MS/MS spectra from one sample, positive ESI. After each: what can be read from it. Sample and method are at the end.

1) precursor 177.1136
# MAJOR (>30%)
136.087 [C7H10N3+ loss of C2H3N]; 177.114 [C9H13N4+ (precursor)]
# MODERATE (5-30%)
88.022; 109.076 [C6H9N2+ loss of C3H4N2]; 119.049; 135.092 [C8H11N2+ loss of CH2N2]; 137.092; 159.066
ID: Composition C9H13N4+; not identified further. Estimated probability 1.00. Retention time: 10.6 min.

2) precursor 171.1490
# MAJOR (>30%)
72.045 [C3H6NO+ loss of C6H13N]; 89.071 [C3H9N2O+ loss of C6H10]; 100.112 [C6H14N+ loss of C3H5NO]; 171.149 [C9H19N2O+ (precursor)]
# MODERATE (5-30%)
83.085 [C6H11+ loss of C3H8N2O]; 130.061
# MINOR (<5%)
55.055; 56.908; 60.044; 62.982; 105.989
ID: C9H19N2O+; most likely C9H18N2O as [M+H]+. No structure assigned. Estimated probability 0.94. Retention time: 10.6 min.

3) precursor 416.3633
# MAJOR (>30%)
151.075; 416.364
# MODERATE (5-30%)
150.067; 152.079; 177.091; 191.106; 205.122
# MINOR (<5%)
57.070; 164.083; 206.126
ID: No confident match or formula. Retention time: 11.0 min.

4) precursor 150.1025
# MAJOR (>30%)
150.102 [C8H12N3+ (precursor)]
# MODERATE (5-30%)
89.060; 97.005; 109.076 [C6H9N2+ loss of C2H3N]; 110.060; 110.084; 122.097; 133.076 [C8H9N2+ loss of NH3]
# MINOR (<5%)
68.050 [C4H6N+ loss of C4H6N2]
ID: Composition C8H12N3+; not identified further. Estimated probability 0.99. Retention time: 11.0 min.

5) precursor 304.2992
# MAJOR (>30%)
304.299 [C21H38N+ (precursor)]
# MODERATE (5-30%)
80.050 [C5H6N+]; 90.977; 134.156; 190.151
# MINOR (<5%)
82.058
ID: Composition C21H38N+; not identified further. Class: Pyridines and derivatives. Estimated probability 1.00. Retention time: 11.3 min.

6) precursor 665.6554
# MAJOR (>30%)
100.112 [C6H14N+]; 381.384 [C24H49N2O+]; 383.399 [C24H51N2O+]; 647.645 [C42H83N2O2+ loss of H2O]
# MODERATE (5-30%)
55.055 [C4H7+]; 117.138 [C6H17N2+]; 364.359 [C24H46NO+]; 366.372 [C24H48NO+]; 384.401; 648.646
# MINOR (<5%)
83.086 [C6H11+]; 118.999; 237.889; 251.297; 357.190
ID: C42H85N2O3+; most likely C42H84N2O3 as [M+H]+. No structure assigned. Class: Fatty Acyls. Estimated probability 0.98. Retention time: 11.5 min.
Possible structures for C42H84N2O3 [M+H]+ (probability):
  CCCCCCCCCCCCCCCCCC(=O)NCCCCCCNC(=O)CCCCCCCCCCC(O)CCCCCC (in silico), p=18%
  CCCCCCCCCCCCCCCCCC(=O)NCCCCCCNC(=O)CC(O)CCCCCCCCCCCCCCC (in silico), p=3%
  none of these, p=79%

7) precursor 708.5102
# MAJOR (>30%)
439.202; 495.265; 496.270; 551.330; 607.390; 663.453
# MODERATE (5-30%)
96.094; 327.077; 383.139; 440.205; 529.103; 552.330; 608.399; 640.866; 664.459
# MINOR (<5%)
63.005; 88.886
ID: No confident match or formula. Retention time: 11.7 min.

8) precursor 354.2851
# MAJOR (>30%)
103.075 [C5H11O2+]
# MODERATE (5-30%)
50.952; 59.050 [C3H7O+]; 87.044 [C4H7O2+]; 142.871; 144.979; 243.190
ID: C17H40NO6+; most likely C17H36O6 as [M+NH4]+. No structure assigned. Class: Organooxygen compounds. Estimated probability 0.92. Retention time: 11.8 min.
Possible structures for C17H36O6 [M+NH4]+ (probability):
  CCCCOCCOCCOCOCCOCCOCCCC, p=24%
  none of these, p=76%

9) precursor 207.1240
# MAJOR (>30%)
165.113 [C8H13N4+ loss of C2H2O]
# MODERATE (5-30%)
64.992; 65.092; 83.061 [C4H7N2+ loss of C6H8N2O]; 115.964; 117.088; 124.087 [C6H10N3+ loss of C4H5NO]; 148.086 [C8H10N3+ loss of C2H5NO]; 166.097 [C8H12N3O+ loss of C2H3N]; 207.125 [C10H15N4O+ (precursor)]
ID: Composition C10H15N4O+; not identified further. Estimated probability 0.95. Retention time: 11.9 min.

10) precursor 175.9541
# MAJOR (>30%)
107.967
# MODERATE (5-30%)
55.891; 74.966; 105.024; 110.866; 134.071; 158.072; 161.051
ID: Not annotated. Retention time: 12.0 min.

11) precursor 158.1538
# MAJOR (>30%)
102.091 [C5H12NO+ loss of C4H8]; 158.154 [C9H20NO+ (precursor)]
# MODERATE (5-30%)
57.070 [C4H9+ loss of C5H11NO]; 90.977
# MINOR (<5%)
64.978; 116.107; 139.069
ID: C9H20NO+; most likely C9H19NO as [M+H]+. No structure assigned. Estimated probability 0.99. Retention time: 12.1 min.
Possible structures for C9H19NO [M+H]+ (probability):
  3-methyl-N-(2-methylpropyl)butanamide, CC(C)CNC(=O)CC(C)C, p=4%
  N,N-dibutylformamide, CCCCN(C=O)CCCC, p=4%
  N-(2-methylpropyl)pentanamide, CCCCC(=O)NCC(C)C, p=4%
  none of these, p=88%

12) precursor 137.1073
# MAJOR (>30%)
137.107 [C8H13N2+ (precursor)]
# MINOR (<5%)
56.050 [C3H6N+ loss of C5H7N]; 61.936; 89.046; 95.060 [C5H7N2+ loss of C3H6]; 96.081 [C6H10N+ loss of C2H3N]; 97.076 [C5H9N2+ loss of C3H4]; 109.076 [C6H9N2+ loss of C2H4]
ID: Composition C8H13N2+; not identified further. Estimated probability 0.99. Retention time: 12.2 min.

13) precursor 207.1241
# MAJOR (>30%)
165.114 [C8H13N4+ loss of C2H2O]
# MODERATE (5-30%)
70.103; 83.060 [C4H7N2+ loss of C6H8N2O]; 84.056 [C3H6N3+ loss of C7H9NO]; 115.964; 124.087 [C6H10N3+ loss of C4H5NO]; 133.974; 148.087 [C8H10N3+ loss of C2H5NO]; 166.097 [C8H12N3O+ loss of C2H3N]; 207.124 [C10H15N4O+ (precursor)]
# MINOR (<5%)
70.053
ID: Composition C10H15N4O+; not identified further. Estimated probability 0.95. Retention time: 12.4 min.

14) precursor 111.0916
# MAJOR (>30%)
111.092 [C6H11N2+ (precursor)]
# MODERATE (5-30%)
69.045 [C3H5N2+ loss of C3H6]; 70.065 [C4H8N+ loss of C2H3N]
# MINOR (<5%)
59.061 [C2H7N2+ loss of C4H4]; 68.050 [C4H6N+ loss of C2H5N]; 71.061; 83.060 [C4H7N2+ loss of C2H4]; 87.004; 88.004; 89.002; 94.065 [C6H8N+ loss of NH3]; 95.060 [C5H7N2+ loss of CH4]; 97.010; 98.007
ID: Composition C6H11N2+; not identified further. Estimated probability 0.99. Retention time: 12.7 min.

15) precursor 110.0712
# MAJOR (>30%)
110.071 [C5H8N3+ (precursor)]
# MODERATE (5-30%)
69.045 [C3H5N2+ loss of C2H3N]
# MINOR (<5%)
70.065 [C4H8N+ loss of CN2]; 83.060 [C4H7N2+ loss of HCN]; 87.004; 93.045 [C5H5N2+ loss of NH3]
ID: Composition C5H8N3+; not identified further. Estimated probability 1.00. Retention time: 12.8 min.

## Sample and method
Sample origin: Homo sapiens
Mass spectrometer: Q Exactive
Study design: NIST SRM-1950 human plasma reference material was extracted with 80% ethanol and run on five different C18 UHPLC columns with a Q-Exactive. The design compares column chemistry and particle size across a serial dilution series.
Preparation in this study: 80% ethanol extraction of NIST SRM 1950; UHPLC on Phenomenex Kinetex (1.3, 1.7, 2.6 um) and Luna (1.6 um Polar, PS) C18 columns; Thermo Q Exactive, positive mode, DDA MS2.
Run details: dose: dilution factor 125; method: Luna 1.6 um C18 PS; extract: 80% ethanol; material: serum (NIST SRM 1950)
Data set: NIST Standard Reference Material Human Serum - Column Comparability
